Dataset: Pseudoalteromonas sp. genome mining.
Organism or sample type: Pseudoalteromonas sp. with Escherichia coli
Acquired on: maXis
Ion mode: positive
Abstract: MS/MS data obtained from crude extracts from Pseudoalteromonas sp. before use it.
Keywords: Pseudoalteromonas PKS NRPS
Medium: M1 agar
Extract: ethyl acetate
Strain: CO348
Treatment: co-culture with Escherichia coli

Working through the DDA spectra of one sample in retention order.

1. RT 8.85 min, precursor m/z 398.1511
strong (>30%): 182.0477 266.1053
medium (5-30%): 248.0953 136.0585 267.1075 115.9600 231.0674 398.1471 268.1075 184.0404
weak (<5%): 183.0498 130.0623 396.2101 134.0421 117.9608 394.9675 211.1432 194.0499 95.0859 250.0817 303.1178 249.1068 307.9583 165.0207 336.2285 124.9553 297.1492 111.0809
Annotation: C16H24N5O5S+; most likely C16H23N5O5S as [M+H]+. No structure assigned. Estimated probability 0.95.
Structure candidates for C16H23N5O5S [M+H]+, most likely first: 0.48 2-Methylthioribosyl-trans-zeatin, CSc1nc(NCC=C(C)CO)c2ncn(C3OC(CO)C(O)C3O)c2n1; 0.04 CSc1nc(NC(O)C=C(C)C)c2ncn(C3OC(CO)C(O)C3O)c2n1; 0.48 other

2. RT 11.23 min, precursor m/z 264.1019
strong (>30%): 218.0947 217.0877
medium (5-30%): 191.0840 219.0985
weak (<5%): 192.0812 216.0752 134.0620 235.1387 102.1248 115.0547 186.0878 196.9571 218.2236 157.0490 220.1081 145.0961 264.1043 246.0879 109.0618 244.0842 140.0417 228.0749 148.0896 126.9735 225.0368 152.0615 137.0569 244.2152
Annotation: C17H14NO2+; most likely C17H13NO2 as [M+H]+. No structure assigned. Estimated probability 0.94.
Fragment ions: m/z 191.0840 C15H11+ (loss of C2H3NO2); m/z 192.0812 C14H10N+ (loss of C3H4O2); m/z 218.0947 C16H12N+ (loss of CH2O2); m/z 264.1043 C17H14NO2+ (precursor)

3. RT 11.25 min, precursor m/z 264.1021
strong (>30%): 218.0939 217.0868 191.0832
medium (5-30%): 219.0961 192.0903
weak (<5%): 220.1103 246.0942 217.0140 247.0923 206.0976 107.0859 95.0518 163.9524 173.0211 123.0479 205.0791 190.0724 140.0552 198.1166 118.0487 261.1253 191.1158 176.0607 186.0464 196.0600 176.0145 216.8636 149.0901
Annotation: C17H14NO2+; most likely C17H13NO2 as [M+H]+. No structure assigned. Estimated probability 0.93.
Fragment ions: m/z 218.0939 C16H12N+ (loss of CH2O2); m/z 220.1103 C16H14N+ (loss of CO2); m/z 246.0942 C17H12NO+ (loss of H2O)
